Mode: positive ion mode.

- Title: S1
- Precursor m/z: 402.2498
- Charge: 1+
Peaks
85.0648 16.8 [C5H9O+]
95.0853 13.4 [C7H11+]
99.0439 27.7 [C5H7O2+]
107.0492 8.9 [C7H7O+]
107.0854 13.0 [C8H11+]
109.0649 10.3 [C7H9O+]
119.0852 12.2 [C9H11+]
123.0804 42.3
125.0960 20.3
135.0808 9.5
149.0957 18.3 [C10H13O+]
155.1071 10.8 [C9H15O2+]
165.0910 51.8 [C10H13O2+]
167.1068 14.3 [C10H15O2+]
183.1015 35.1 [C10H15O3+]
189.1276 16.2 [C13H17O+]
211.0963 13.3 [C11H15O4+]
221.1184 9.6
229.1071 10.4 [C11H17O5+]
249.1485 18.2
258.1712 9.2 [C13H24NO4+]
267.1588 27.3 [C15H23O4+]
273.1495 9.8 [C17H21O3+]
291.1595 10.5 [C17H23O4+]
313.1797 11.6 [C20H25O3+ (H11NO4 lost)]
331.1901 62.2 [C20H27O4+ (H9NO3 lost)]
349.2006 100.0 [C20H29O5+ (2 H2O + NH3 lost)]
402.2466 18.1 [precursor]
$$$$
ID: Ion C20H36NO7+, likely [M+NH4]+ of C20H32O7; structure open. RT 3.7 min.

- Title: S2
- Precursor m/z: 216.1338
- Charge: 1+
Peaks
86.0601 2.2
95.0603 2.1
99.0439 2.1
100.0505 6.0 [C3H6N3O+]
112.0757 3.2
114.0548 4.2 [C5H8NO2+]
124.0867 2.4
128.0704 2.4
140.0704 2.2
142.0975 2.5
152.0818 38.0 [C7H10N3O+ (C2H8O2 lost)]
158.0450 4.8
158.0812 4.0
170.0805 7.2 [C8H12NO3+ (CH6N2 lost)]
170.0924 17.4 [C7H12N3O2+ (C2H6O lost)]
186.0760 6.3
188.0915 8.2
198.0756 2.1
198.1240 100.0 [C9H16N3O2+ (H2O lost)]
$$$$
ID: Ion C9H18N3O3+, likely [M+H]+ of C9H17N3O3; structure open. RT 0.5 min.

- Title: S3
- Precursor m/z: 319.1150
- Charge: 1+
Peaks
87.0440 2.4
89.0597 100.0 [C4H9O2+]
98.9844 8.7 [H4O4P+]
104.0709 4.1
109.0654 2.7
115.0864 4.2
116.0706 4.5
124.9997 90.2 [C2H6O4P+]
132.0654 2.8
133.0858 58.5 [C6H13O3+]
134.0809 4.7
157.0495 4.9 [C7H9O4+]
169.0260 26.5 [C4H10O5P+]
170.0806 7.1
177.1115 4.8 [C8H17O4+]
186.0758 3.1
186.1109 3.2
213.0531 3.3
301.1167 7.2
319.1151 31.0 [precursor]
$$$$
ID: Ion C10H24O9P+, likely [M+H]+ of C10H23O9P; structure open. Likely class: Organic phosphoric acids and derivatives. RT 0.5 min.
Ranked candidates for C10H23O9P [M+H]+: O=P(O)(O)OCCOCCOCCOCCOCCO (in silico): 22%; none of these: 78%

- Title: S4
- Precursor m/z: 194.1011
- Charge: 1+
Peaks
82.0653 4.2 [C5H8N+]
87.0443 8.4 [C4H7O2+]
90.0550 48.4 [C3H8NO2+]
98.0601 4.9 [C5H8NO+ (C2H8O4 lost)]
102.0550 100.0 [C4H8NO2+ (C3H8O3 lost)]
104.0706 21.8 [C4H10NO2+ (C3H6O3 lost)]
108.0807 7.5
110.0236 4.2 [C5H4NO2+ (C2H12O3 lost)]
112.0759 3.6
116.0706 4.3 [C5H10NO2+ (C2H6O3 lost)]
122.0812 15.2 [C4H12NO3+ (C3H4O2 lost)]
128.0706 23.2 [C6H10NO2+ (CH6O3 lost)]
131.0347 13.6 [C5H7O4+ (C2H9NO lost)]
132.1013 5.3 [C6H14NO2+ (CH2O3 lost)]
134.0811 11.0 [C5H12NO3+ (C2H4O2 lost)]
135.0440 4.9
137.0346 9.4
140.0396 3.5
146.0402 7.8
146.0813 7.0 [C6H12NO3+ (CH4O2 lost)]
148.0968 49.1 [C6H14NO3+ (CH2O2 lost)]
158.0454 5.3
158.0813 28.8 [C7H12NO3+ (2 H2O lost)]
158.0975 3.8
170.9962 3.5
176.0919 27.3 [C7H14NO4+ (H2O lost)]
176.1068 3.4
194.1021 54.5 [precursor]
$$$$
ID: Ion C7H16NO5+, likely [M+H]+ of C7H15NO5; structure open. Likely class: Carboxylic acids and derivatives. RT 0.4 min.

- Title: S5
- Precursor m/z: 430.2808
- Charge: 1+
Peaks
79.0544 4.9 [C6H7+]
81.0700 7.4 [C6H9+]
83.0857 4.4 [C6H11+]
85.0651 4.2 [C5H9O+]
89.0596 3.4
91.0544 4.8 [C7H7+]
93.0697 4.1 [C7H9+]
95.0489 7.0 [C6H7O+]
95.0854 5.4 [C7H11+]
99.0440 8.6 [C5H7O2+]
107.0491 41.6 [C7H7O+]
107.0854 7.6 [C8H11+]
109.0648 5.6 [C7H9O+]
111.0806 4.6 [C7H11O+]
121.1012 5.1
123.0810 4.2
125.0964 5.3
127.0758 3.6
127.1118 3.5
135.0803 34.2
149.0961 5.4 [C10H13O+]
153.0909 4.2 [C9H13O2+]
163.0753 100.0 [C10H11O2+]
175.1116 5.9 [C12H15O+]
196.1334 3.7
221.1176 10.5 [C13H17O3+]
242.1750 5.0 [C13H24NO3+]
395.2398 6.1
$$$$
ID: Ion formula C22H40NO7+; adduct and structure open. Another ion of the same compound would help confirm this. RT 4.8 min.

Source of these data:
Organism listed for the study: Homo sapiens
Mass spectrometer: Q Exactive
Extract: ethanol
Setting: house
Material: surface swab
Title: Homechem LCMS data
